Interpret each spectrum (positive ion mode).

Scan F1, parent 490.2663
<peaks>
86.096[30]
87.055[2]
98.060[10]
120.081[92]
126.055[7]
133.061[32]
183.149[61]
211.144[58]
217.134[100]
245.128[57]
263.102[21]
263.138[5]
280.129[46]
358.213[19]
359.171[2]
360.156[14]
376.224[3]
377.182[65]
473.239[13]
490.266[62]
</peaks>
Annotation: Likely formula C24H35N5O6 ([M+H]+, ion C24H36N5O6+). (p = 1.00). Eluted at 136 s.
Ranked candidates for C24H35N5O6 [M+H]+: CC(C)CC(N)C(=O)N1CCCC1C(=O)NC(Cc1ccccc1)C(=O)NC(CC(N)=O)C(=O)O (in silico) (15%); CCC(C)C(N)C(=O)N1CCCC1C(=O)NC(Cc1ccccc1)C(=O)NC(CC(N)=O)C(=O)O (in silico) (6%); not listed (79%)
Peak assignments: 490.266 C24H36N5O6+ precursor; 473.239 C24H33N4O6+ (loss of NH3); 377.182 C18H25N4O5+ (loss of C6H11NO); 360.156 C18H22N3O5+ (loss of C6H14N2O); 358.213 C20H28N3O3+ (loss of C4H8N2O3); 280.129 C13H18N3O4+; 263.138 C14H19N2O3+; 263.102 C13H15N2O4+; 245.128 C14H17N2O2+; 217.134 C13H17N2O+; 211.144 C11H19N2O2+; 183.149 C10H19N2O+; 133.061 C4H9N2O3+; 126.055 C6H8NO2+; 120.081 C8H10N+; 98.060 C5H8NO+; 86.096 C5H12N+

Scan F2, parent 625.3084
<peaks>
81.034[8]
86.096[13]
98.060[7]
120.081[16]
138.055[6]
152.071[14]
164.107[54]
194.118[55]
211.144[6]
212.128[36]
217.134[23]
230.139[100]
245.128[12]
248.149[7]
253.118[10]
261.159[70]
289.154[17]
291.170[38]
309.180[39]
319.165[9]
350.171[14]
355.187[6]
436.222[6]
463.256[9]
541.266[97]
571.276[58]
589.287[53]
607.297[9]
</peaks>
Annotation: Likely formula C29H44N4O11 ([M+H]+, ion C29H45N4O11+). (p = 0.97). Eluted at 136 s.
Ranked candidates for C29H44N4O11 [M+H]+: CC(C)CC(NCC(=O)C(O)C(O)C(O)CO)C(=O)N1CCCC1C(=O)NC(Cc1ccccc1)C(=O)NC(CO)C(=O)O (in silico) (11%); not listed (89%)
Peak assignments: 607.297 C29H43N4O10+ (loss of H2O); 589.287 C29H41N4O9+ (loss of 2 H2O); 571.276 C29H39N4O8+ (loss of 3 H2O); 463.256 C23H35N4O6+ (loss of C6H10O5); 355.187 C17H27N2O6+; 350.171 C17H24N3O5+; 319.165 C17H23N2O4+; 309.180 C16H25N2O4+; 291.170 C16H23N2O3+; 289.154 C16H21N2O3+; 261.159 C15H21N2O2+; 253.118 C12H17N2O4+; 248.149 C11H22NO5+; 245.128 C14H17N2O2+; 230.139 C11H20NO4+; 217.134 C13H17N2O+; 212.128 C11H18NO3+; 211.144 C11H19N2O2+; 194.118 C11H16NO2+; 164.107 C10H14NO+; 152.071 C8H10NO2+; 138.055 C7H8NO2+; 120.081 C8H10N+; 98.060 C5H8NO+; 86.096 C5H12N+; 81.034 C5H5O+

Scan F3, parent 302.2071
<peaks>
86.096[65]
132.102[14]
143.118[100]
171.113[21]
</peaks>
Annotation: Likely formula C14H27N3O4 ([M+H]+, ion C14H28N3O4+). (p = 0.99). Eluted at 139 s.
Ranked candidates for C14H27N3O4 [M+H]+: Gly-Ile-Ile, CCC(C)C(NC(=O)C(NC(=O)CN)C(C)CC)C(=O)O (17%); Gly-Leu-Ile, CCC(C)C(NC(=O)C(CC(C)C)NC(=O)CN)C(=O)O (5%); Gly-Ile-Leu, CCC(C)C(NC(=O)CN)C(=O)NC(CC(C)C)C(=O)O (4%); not listed (74%)
Peak assignments: 171.113 C8H15N2O2+ (loss of C6H13NO2); 143.118 C7H15N2O+ (loss of C7H13NO3); 132.102 C6H14NO2+ (loss of C8H14N2O2); 86.096 C5H12N+

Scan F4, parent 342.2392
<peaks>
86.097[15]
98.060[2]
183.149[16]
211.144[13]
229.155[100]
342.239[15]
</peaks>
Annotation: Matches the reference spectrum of diprotin A. Formula C17H31N3O4, ion [M+H]+, structure CCC(C)C(N)C(=O)N1CCCC1C(=O)NC(C(=O)O)C(C)CC. Regioisomers cannot be ruled out by MS2. Eluted at 140 s.
Peak assignments: 342.239 C17H32N3O4+ precursor; 229.155 C11H21N2O3+ (loss of C6H11NO); 211.144 C11H19N2O2+ (loss of C6H13NO2); 183.149 C10H19N2O+ (loss of C7H13NO3); 98.060 C5H8NO+; 86.097 C5H12N+

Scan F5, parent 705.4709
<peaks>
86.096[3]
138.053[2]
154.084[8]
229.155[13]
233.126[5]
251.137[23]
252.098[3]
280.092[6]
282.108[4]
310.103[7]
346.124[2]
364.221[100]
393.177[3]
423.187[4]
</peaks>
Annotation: No confident match or formula. Eluted at 140 s.

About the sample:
Source: Zea mays
Mass spectrometer: Q-Exactive
Preparation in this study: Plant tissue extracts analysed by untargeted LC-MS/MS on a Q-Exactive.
Sample: material: seed; treatment: uninoculated control; time: time point T4
Data set: Corn Time Laps II
Keywords: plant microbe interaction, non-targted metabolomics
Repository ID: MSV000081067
